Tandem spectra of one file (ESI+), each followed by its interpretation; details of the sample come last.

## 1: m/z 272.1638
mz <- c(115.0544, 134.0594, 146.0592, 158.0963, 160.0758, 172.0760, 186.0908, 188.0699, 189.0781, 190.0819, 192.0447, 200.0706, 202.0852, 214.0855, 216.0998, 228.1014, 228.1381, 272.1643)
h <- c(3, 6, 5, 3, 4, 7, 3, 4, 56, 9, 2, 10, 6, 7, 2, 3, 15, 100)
label <- c("C9H7+", "C8H8NO+", "C9H8NO+", "C11H12N+", "C10H10NO+", "C11H10NO+", "C12H12NO+", "C11H10NO2+", "C11H11NO2+•", NA, NA, "C12H10NO2+", "C12H12NO2+", "C13H12NO2+", NA, "C14H14NO2+", "C15H18NO+", "C17H22NO2+ (precursor)")
C17H22NO2+; most likely C17H21NO2 as [M+H]+. No structure assigned. Retention 8.8 min.

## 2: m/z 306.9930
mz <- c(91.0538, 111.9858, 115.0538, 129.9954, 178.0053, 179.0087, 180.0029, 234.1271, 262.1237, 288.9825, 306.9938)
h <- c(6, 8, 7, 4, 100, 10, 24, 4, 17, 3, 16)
label <- c(NA, "C4H2NOS+", "C9H7+", NA, "C9H5ClNO+", NA, NA, NA, NA, NA, "C13H8ClN2O3S+ (precursor)")
C13H8ClN2O3S+; most likely C13H7ClN2O3S as [M+H]+. No structure assigned. Class: Indoles and derivatives. Retention 8.8 min.
Chance of each structure for C13H7ClN2O3S [M+H]+: O=C(O)c1csc(C(=O)c2c[nH]c3ccc(Cl)cc23)n1, p=35%; O=C(O)c1csc(C(=O)c2c[nH]c3cccc(Cl)c23)n1 (in silico), p=6%; O=C(O)c1csc(C(=O)c2c[nH]c3c(Cl)cccc23)n1 (in silico), p=4%; none of these, p=55%

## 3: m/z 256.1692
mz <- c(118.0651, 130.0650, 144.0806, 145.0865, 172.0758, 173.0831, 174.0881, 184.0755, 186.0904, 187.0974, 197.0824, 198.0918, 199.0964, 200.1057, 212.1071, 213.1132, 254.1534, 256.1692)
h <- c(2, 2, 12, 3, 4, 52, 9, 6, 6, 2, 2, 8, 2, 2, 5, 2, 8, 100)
label <- c(NA, "C9H8N+", "C10H10N+", NA, "C11H10NO+", "C11H11NO+•", NA, "C12H10NO+", "C12H12NO+", NA, NA, "C13H12NO+", NA, NA, "C14H14NO+", NA, NA, "C17H22NO+ (precursor)")
Ion formula C17H22NO+; adduct and structure open. Class: Quinolines and derivatives. Retention 8.8 min.

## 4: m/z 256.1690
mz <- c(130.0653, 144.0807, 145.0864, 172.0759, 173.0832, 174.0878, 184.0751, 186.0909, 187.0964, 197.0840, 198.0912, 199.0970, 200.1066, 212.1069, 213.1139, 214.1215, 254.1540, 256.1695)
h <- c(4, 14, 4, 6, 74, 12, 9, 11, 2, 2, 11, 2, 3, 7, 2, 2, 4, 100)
label <- c("C9H8N+", "C10H10N+", NA, "C11H10NO+", "C11H11NO+•", NA, "C12H10NO+", "C12H12NO+", NA, NA, "C13H12NO+", NA, NA, "C14H14NO+", NA, NA, NA, "C17H22NO+ (precursor)")
Ion formula C17H22NO+; adduct and structure open. Retention 8.8 min.

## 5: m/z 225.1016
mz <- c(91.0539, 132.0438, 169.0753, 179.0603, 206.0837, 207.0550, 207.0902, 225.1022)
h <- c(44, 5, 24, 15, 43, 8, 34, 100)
label <- c("C7H7+", "C8H6NO+", "C11H9N2+", "C12H7N2+", "C14H10N2+•", NA, NA, "C14H13N2O+ (precursor)")
Ion formula C14H13N2O+; adduct and structure open. Retention 8.9 min.

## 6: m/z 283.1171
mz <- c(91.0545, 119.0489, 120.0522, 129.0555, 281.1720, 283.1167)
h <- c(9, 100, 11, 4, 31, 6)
Unknown. Retention 8.9 min.

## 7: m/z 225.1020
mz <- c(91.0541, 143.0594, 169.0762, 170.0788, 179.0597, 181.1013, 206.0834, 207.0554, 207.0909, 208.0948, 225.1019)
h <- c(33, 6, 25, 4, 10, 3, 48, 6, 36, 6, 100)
label <- c("C7H7+", "C9H7N2+", "C11H9N2+", NA, "C12H7N2+", NA, "C14H10N2+•", NA, "C14H11N2+", NA, "C14H13N2O+ (precursor)")
Ion formula C14H13N2O+; adduct and structure open. Retention 8.9 min.

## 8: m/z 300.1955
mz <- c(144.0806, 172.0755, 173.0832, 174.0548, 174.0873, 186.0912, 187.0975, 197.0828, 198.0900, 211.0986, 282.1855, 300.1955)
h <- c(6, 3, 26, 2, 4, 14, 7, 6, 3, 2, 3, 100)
label <- c("C10H10N+", "C11H10NO+", "C11H11NO+•", "C10H8NO2+", NA, "C12H12NO+", NA, "C13H11NO+•", NA, NA, "C19H24NO+", "C19H26NO2+ (precursor)")
C19H26NO2+; most likely C19H25NO2 as [M+H]+. No structure assigned. Retention 9.1 min.
Chance of each structure for C19H25NO2 [M+H]+: 1-hydroxy-3-methyl-2-[(E)-non-2-enyl]quinolin-4-one, CCCCCCC=CCc1c(C)c(=O)c2ccccc2n1O, p=30%; 2-[(E)-1-hydroxynon-2-enyl]-3-methyl-1H-quinolin-4-one, CCCCCCC=CC(O)c1[nH]c2ccccc2c(=O)c1C, p=5%; CCCCCCC(=O)CCc1[nH]c2ccccc2c(=O)c1C (in silico), p=3%; none of these, p=62%

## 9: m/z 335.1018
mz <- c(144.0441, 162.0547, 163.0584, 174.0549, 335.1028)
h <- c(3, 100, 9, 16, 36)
label <- c(NA, "C9H8NO2+", NA, "C10H8NO2+", "C19H15N2O4+ (precursor)")
C19H15N2O4+; most likely C19H14N2O4 as [M+H]+. No structure assigned. Retention 9.2 min.
Chance of each structure for C19H14N2O4 [M+H]+: O=c1[nH]c2ccccc2c(O)c1Cc1c(O)c2ccccc2[nH]c1=O, p=37%; none of these, p=63%

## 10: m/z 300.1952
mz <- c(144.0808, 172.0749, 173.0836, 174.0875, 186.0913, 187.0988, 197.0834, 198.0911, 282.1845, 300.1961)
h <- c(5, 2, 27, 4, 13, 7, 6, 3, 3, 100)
label <- c("C10H10N+", "C11H10NO+", "C11H11NO+•", NA, "C12H12NO+", "C12H13NO+•", "C13H11NO+•", "C13H12NO+", "C19H24NO+", "C19H26NO2+ (precursor)")
C19H26NO2+; most likely C19H25NO2 as [M+H]+. No structure assigned. Retention 9.2 min.
Chance of each structure for C19H25NO2 [M+H]+: 1-hydroxy-3-methyl-2-[(E)-non-2-enyl]quinolin-4-one, CCCCCCC=CCc1c(C)c(=O)c2ccccc2n1O, p=30%; 2-[(E)-1-hydroxynon-2-enyl]-3-methyl-1H-quinolin-4-one, CCCCCCC=CC(O)c1[nH]c2ccccc2c(=O)c1C, p=5%; CCCCCCC(=O)CCc1[nH]c2ccccc2c(=O)c1C (in silico), p=3%; none of these, p=62%

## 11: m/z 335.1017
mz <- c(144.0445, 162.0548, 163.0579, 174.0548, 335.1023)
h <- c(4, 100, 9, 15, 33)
label <- c(NA, "C9H8NO2+", NA, "C10H8NO2+", "C19H15N2O4+ (precursor)")
C19H15N2O4+; most likely C19H14N2O4 as [M+H]+. No structure assigned. Retention 9.2 min.
Chance of each structure for C19H14N2O4 [M+H]+: O=c1[nH]c2ccccc2c(O)c1Cc1c(O)c2ccccc2[nH]c1=O, p=37%; none of these, p=63%

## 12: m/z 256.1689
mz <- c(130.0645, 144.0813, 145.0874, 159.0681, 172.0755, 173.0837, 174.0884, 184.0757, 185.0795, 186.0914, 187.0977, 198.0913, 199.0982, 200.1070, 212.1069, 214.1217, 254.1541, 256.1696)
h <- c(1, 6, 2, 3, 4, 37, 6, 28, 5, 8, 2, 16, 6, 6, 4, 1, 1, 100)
label <- c("C9H8N+", "C10H10N+", NA, NA, "C11H10NO+ (*Cc1[nH]c2ccccc2c(=O)c1C)", "C11H11NO+•", NA, "C12H10NO+", NA, "C12H12NO+", NA, "C13H12NO+ (*C=CCc1[nH]c2ccccc2c(=O)c1C)", "C13H13NO+•", "C13H14NO+ (*C=CCc1[nH]c2ccccc2c(=O)c1C)", "C14H14NO+", "C14H16NO+", NA, "C17H22NO+ (precursor)")
Putatively 2-(2-Heptenyl)-3-methyl-4-quinolinol (C17H21NO, [M+H]+): CCCCC=CCc1[nH]c2ccccc2c(=O)c1C. Retention 9.2 min.

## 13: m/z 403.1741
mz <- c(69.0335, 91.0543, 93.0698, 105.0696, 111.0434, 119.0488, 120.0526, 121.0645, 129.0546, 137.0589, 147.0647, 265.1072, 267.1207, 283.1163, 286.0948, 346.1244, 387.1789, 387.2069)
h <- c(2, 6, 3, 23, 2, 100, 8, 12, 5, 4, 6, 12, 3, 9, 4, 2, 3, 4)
label <- c(NA, "C7H7+", NA, "C8H9+", NA, "C8H7O+", NA, "C8H9O+", "C6H9O3+", "C8H9O2+", "C6H11O4+", "C14H17O5+", NA, "C14H19O6+", NA, NA, NA, NA)
C22H27O7+; most likely C22H26O7 as [M+H]+. No structure assigned. Class: Benzene and substituted derivatives. Retention 9.2 min.
Chance of each structure for C22H26O7 [M+H]+: Cc1ccc(C2OC3COC(c4ccc(CO)cc4)OC3C(C(O)CO)O2)cc1 (in silico), p=6%; Cc1ccc(C2OCC3OC(c4ccc(CO)cc4)OC(C(O)CO)C3O2)cc1 (in silico), p=4%; Cc1ccc(C(=O)OCC(O)C(O)C(O)C2COC(c3ccc(C)cc3)O2)cc1 (in silico), p=4%; none of these, p=86%

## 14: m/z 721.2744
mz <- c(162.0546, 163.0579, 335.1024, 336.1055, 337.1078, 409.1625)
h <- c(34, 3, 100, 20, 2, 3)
Not annotated. Retention 9.2 min.

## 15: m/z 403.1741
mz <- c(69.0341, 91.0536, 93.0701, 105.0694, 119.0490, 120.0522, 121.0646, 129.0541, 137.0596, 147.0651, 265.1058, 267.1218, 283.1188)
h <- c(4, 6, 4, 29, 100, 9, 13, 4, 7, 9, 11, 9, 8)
label <- c(NA, "C7H7+", "C7H9+", "C8H9+", "C8H7O+", NA, "C8H9O+", NA, "C8H9O2+", "C6H11O4+", "C14H17O5+", "C14H19O5+", "C14H19O6+")
C22H27O7+; most likely C22H26O7 as [M+H]+. No structure assigned. Class: Benzene and substituted derivatives. Retention 9.2 min.
Chance of each structure for C22H26O7 [M+H]+: Cc1ccc(C2OC3COC(c4ccc(CO)cc4)OC3C(C(O)CO)O2)cc1 (in silico), p=6%; Cc1ccc(C2OCC3OC(c4ccc(CO)cc4)OC(C(O)CO)C3O2)cc1 (in silico), p=4%; Cc1ccc(C(=O)OCC(O)C(O)C(O)C2COC(c3ccc(C)cc3)O2)cc1 (in silico), p=4%; none of these, p=86%

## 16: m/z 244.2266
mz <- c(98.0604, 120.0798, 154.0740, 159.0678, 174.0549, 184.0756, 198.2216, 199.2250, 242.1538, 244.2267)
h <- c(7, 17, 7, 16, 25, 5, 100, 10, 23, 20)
label <- c("C5H8NO+", NA, NA, NA, NA, NA, "C13H28N+", NA, NA, "C14H30NO2+ (precursor)")
C14H30NO2+; most likely C14H29NO2 as [M+H]+. No structure assigned. Retention 9.2 min.
Chance of each structure for C14H29NO2 [M+H]+: 2-Amino-tetradecanoic acid, CCCCCCCCCCCCC(N)C(=O)O, p=41%; CC(C)CCCCCCCCCC(N)C(=O)O (in silico), p=4%; none of these, p=55%

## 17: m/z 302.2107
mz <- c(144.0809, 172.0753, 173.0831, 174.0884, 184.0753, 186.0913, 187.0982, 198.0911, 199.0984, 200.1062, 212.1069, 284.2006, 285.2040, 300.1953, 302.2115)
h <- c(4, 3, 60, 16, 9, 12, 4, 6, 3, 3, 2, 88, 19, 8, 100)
label <- c("C10H10N+", NA, "C11H11NO+•", NA, NA, "C12H12NO+", NA, NA, NA, NA, NA, "C19H26NO+", NA, NA, "C19H28NO2+ (precursor)")
C19H28NO2+; most likely C19H27NO2 as [M+H]+. No structure assigned. Retention 9.3 min.
Chance of each structure for C19H27NO2 [M+H]+: CCCCCCCCCc1c(C)c(O)c2ccccc2[n+]1[O-], p=26%; Cc1c(CCCCCCCCCO)[nH]c2ccccc2c1=O (in silico), p=4%; none of these, p=70%

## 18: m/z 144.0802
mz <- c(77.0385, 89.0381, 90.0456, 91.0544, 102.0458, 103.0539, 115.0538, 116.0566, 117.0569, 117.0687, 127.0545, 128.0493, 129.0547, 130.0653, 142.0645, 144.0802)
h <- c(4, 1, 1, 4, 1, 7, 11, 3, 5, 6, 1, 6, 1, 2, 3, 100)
label <- c("C6H5+", "C7H5+", NA, "C7H7+", NA, "C8H7+", "C9H7+", NA, "C8H7N+•", NA, "C10H7+", "C9H6N+", NA, "C9H8N+", NA, "C10H10N+ (precursor)")
Ion formula C10H10N+; adduct and structure open. Retention 9.3 min.

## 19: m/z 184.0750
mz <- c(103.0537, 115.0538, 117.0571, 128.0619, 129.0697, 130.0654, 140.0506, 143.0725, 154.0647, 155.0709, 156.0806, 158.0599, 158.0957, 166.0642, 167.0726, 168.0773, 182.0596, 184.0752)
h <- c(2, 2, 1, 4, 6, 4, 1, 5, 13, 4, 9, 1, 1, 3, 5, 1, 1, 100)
label <- c("C8H7+", "C9H7+", NA, "C10H8+•", "C10H9+", "C9H8N+", NA, "C10H9N+•", "C11H8N+", NA, "C11H10N+", "C10H8NO+", NA, "C12H8N+", "C12H9N+•", NA, NA, "C12H10NO+ (precursor)")
Ion formula C12H10NO+; adduct and structure open. Retention 9.3 min.

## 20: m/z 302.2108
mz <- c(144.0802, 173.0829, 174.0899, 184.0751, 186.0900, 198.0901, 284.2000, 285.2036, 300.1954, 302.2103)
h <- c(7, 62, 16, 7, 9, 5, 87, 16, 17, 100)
label <- c("C10H10N+", "C11H11NO+•", NA, NA, NA, NA, "C19H26NO+", NA, NA, "C19H28NO2+ (precursor)")
C19H28NO2+; most likely C19H27NO2 as [M+H]+. No structure assigned. Retention 9.4 min.
Chance of each structure for C19H27NO2 [M+H]+: CCCCCCCCCc1c(C)c(O)c2ccccc2[n+]1[O-], p=26%; Cc1c(CCCCCCCCCO)[nH]c2ccccc2c1=O (in silico), p=4%; none of these, p=70%

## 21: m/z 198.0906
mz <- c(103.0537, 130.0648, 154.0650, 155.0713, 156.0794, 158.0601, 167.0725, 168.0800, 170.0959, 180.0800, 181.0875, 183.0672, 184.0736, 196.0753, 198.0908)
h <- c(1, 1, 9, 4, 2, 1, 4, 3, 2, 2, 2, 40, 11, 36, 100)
label <- c(NA, NA, "C11H8N+", NA, NA, NA, "C12H9N+•", "C12H10N+", "C12H12N+", "C13H10N+", NA, "C12H9NO+•", NA, NA, "C13H12NO+ (precursor)")
Ion formula C13H12NO+; adduct and structure open. Retention 9.4 min.

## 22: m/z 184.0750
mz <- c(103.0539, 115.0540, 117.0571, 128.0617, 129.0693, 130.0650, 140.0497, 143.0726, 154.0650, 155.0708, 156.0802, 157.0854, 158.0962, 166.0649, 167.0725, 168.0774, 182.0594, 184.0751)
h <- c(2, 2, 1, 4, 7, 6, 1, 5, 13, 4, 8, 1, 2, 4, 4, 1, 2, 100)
label <- c("C8H7+", "C9H7+", NA, "C10H8+•", "C10H9+", "C9H8N+", "C10H6N+", "C10H9N+•", "C11H8N+", NA, "C11H10N+", NA, NA, "C12H8N+", "C12H9N+•", NA, NA, "C12H10NO+ (precursor)")
Ion formula C12H10NO+; adduct and structure open. Retention 9.4 min.

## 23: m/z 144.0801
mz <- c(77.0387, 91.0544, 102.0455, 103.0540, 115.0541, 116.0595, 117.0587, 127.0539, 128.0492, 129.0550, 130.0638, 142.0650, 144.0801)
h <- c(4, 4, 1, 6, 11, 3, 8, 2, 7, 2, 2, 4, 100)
label <- c("C6H5+", "C7H7+", NA, "C8H7+", "C9H7+", NA, NA, "C10H7+", "C9H6N+", NA, NA, NA, "C10H10N+ (precursor)")
Ion formula C10H10N+; adduct and structure open. Retention 9.4 min.

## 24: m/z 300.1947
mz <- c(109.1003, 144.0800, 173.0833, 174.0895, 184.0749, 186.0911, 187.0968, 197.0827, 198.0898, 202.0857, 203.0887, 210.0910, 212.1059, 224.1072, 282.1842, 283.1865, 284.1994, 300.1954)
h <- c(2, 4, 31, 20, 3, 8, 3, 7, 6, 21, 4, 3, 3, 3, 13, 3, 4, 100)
label <- c("C8H13+", "C10H10N+", "C11H11NO+•", NA, "C12H10NO+", "C12H12NO+", NA, "C13H11NO+•", NA, "C12H12NO2+", NA, NA, "C14H14NO+", NA, "C19H24NO+", NA, NA, "C19H26NO2+ (precursor)")
C19H26NO2+; most likely C19H25NO2 as [M+H]+. No structure assigned. Retention 9.4 min.
Chance of each structure for C19H25NO2 [M+H]+: CCCCCCC=CCc1c(C)c(O)c2ccccc2[n+]1[O-], p=15%; 2-[(E)-1-hydroxynon-2-enyl]-3-methyl-1H-quinolin-4-one, CCCCCCC=CC(O)c1[nH]c2ccccc2c(=O)c1C, p=6%; CCCCCCC1OC1Cc1[nH]c2ccccc2c(=O)c1C (in silico), p=3%; CCCCCCCC(=O)Cc1[nH]c2ccccc2c(=O)c1C (in silico), p=3%; none of these, p=73%

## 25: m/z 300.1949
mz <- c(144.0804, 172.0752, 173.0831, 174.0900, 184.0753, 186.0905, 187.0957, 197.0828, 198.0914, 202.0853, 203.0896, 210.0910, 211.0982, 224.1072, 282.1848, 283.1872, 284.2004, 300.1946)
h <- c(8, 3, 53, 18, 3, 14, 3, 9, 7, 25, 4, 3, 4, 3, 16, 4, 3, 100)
label <- c("C10H10N+", "C11H10NO+", "C11H11NO+•", NA, "C12H10NO+", "C12H12NO+", NA, "C13H11NO+•", "C13H12NO+", "C12H12NO2+", NA, NA, NA, NA, "C19H24NO+", NA, NA, "C19H26NO2+ (precursor)")
Ion formula C19H26NO2+; adduct and structure open. Class: Quinolines and derivatives. Retention 9.4 min.

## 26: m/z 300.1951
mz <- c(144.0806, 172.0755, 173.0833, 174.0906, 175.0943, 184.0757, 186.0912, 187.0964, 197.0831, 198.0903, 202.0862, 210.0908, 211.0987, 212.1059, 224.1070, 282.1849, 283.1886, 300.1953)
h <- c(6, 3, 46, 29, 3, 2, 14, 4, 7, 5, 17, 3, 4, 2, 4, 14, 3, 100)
label <- c("C10H10N+", "C11H10NO+", "C11H11NO+•", "C11H12NO+", NA, "C12H10NO+", "C12H12NO+", NA, "C13H11NO+•", "C13H12NO+", "C12H12NO2+", NA, NA, NA, NA, "C19H24NO+", NA, "C19H26NO2+ (precursor)")
C19H26NO2+; most likely C19H25NO2 as [M+H]+. No structure assigned. Class: Quinolines and derivatives. Retention 9.6 min.
Chance of each structure for C19H25NO2 [M+H]+: CCCCCCC=CCc1c(C)c(O)c2ccccc2[n+]1[O-], p=15%; 2-[(E)-1-hydroxynon-2-enyl]-3-methyl-1H-quinolin-4-one, CCCCCCC=CC(O)c1[nH]c2ccccc2c(=O)c1C, p=6%; CCCCCCC1OC1Cc1[nH]c2ccccc2c(=O)c1C (in silico), p=3%; CCCCCCCC(=O)Cc1[nH]c2ccccc2c(=O)c1C (in silico), p=3%; none of these, p=73%

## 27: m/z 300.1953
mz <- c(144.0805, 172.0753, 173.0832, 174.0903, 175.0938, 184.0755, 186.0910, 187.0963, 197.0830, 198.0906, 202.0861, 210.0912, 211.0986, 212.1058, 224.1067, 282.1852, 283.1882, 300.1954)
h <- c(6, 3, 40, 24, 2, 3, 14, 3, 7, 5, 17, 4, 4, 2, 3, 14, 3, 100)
label <- c("C10H10N+", "C11H10NO+", "C11H11NO+•", "C11H12NO+", NA, "C12H10NO+", "C12H12NO+", NA, "C13H11NO+•", "C13H12NO+", "C12H12NO2+", NA, NA, NA, NA, "C19H24NO+", NA, "C19H26NO2+ (precursor)")
C19H26NO2+; most likely C19H25NO2 as [M+H]+. No structure assigned. Retention 9.6 min.
Chance of each structure for C19H25NO2 [M+H]+: CCCCCCC=CCc1c(C)c(O)c2ccccc2[n+]1[O-], p=15%; 2-[(E)-1-hydroxynon-2-enyl]-3-methyl-1H-quinolin-4-one, CCCCCCC=CC(O)c1[nH]c2ccccc2c(=O)c1C, p=6%; CCCCCCC1OC1Cc1[nH]c2ccccc2c(=O)c1C (in silico), p=3%; CCCCCCCC(=O)Cc1[nH]c2ccccc2c(=O)c1C (in silico), p=3%; none of these, p=73%

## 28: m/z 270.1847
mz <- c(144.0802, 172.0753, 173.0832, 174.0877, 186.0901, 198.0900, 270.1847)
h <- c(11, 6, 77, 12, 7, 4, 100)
label <- c("C10H10N+", "C11H10NO+", "C11H11NO+•", NA, NA, NA, "C18H24NO+ (precursor)")
C18H24NO+; most likely C18H23NO as [M+H]+. No structure assigned. Retention 9.6 min.
Chance of each structure for C18H23NO [M+H]+: 3-methyl-2-[(E)-oct-2-enyl]-1H-quinolin-4-one, CCCCCC=CCc1[nH]c2ccccc2c(=O)c1C, p=30%; 2-methyl-3-[(E)-oct-1-enyl]-1H-quinolin-4-one, CCCCCCC=Cc1c(C)[nH]c2ccccc2c1=O, p=9%; 2-(2-methylbutan-2-yl)-2,3,4,10-tetrahydro-1H-acridin-9-one, CCC(C)(C)C1CCc2[nH]c3ccccc3c(=O)c2C1, p=3%; none of these, p=58%

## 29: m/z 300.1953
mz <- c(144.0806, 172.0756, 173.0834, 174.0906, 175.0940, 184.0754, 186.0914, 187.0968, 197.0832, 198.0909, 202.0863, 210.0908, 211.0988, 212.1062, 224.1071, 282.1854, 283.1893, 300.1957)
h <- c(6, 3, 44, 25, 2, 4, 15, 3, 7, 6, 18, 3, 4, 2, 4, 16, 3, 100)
label <- c("C10H10N+", "C11H10NO+", "C11H11NO+•", "C11H12NO+", NA, "C12H10NO+", "C12H12NO+", NA, "C13H11NO+•", "C13H12NO+", "C12H12NO2+", NA, NA, "C14H14NO+", NA, "C19H24NO+", NA, "C19H26NO2+ (precursor)")
C19H26NO2+; most likely C19H25NO2 as [M+H]+. No structure assigned. Retention 9.7 min.
Chance of each structure for C19H25NO2 [M+H]+: CCCCCCC=CCc1c(C)c(O)c2ccccc2[n+]1[O-], p=15%; 2-[(E)-1-hydroxynon-2-enyl]-3-methyl-1H-quinolin-4-one, CCCCCCC=CC(O)c1[nH]c2ccccc2c(=O)c1C, p=6%; CCCCCCC1OC1Cc1[nH]c2ccccc2c(=O)c1C (in silico), p=3%; CCCCCCCC(=O)Cc1[nH]c2ccccc2c(=O)c1C (in silico), p=3%; none of these, p=73%

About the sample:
Source: Burkholderia
Instrument: impact
Extract: ethyl acetate
Medium: LB
Time: 48 h
Project: Burkholderia trimethoprim LB
Keywords: Burkholderia, Trimethoprim
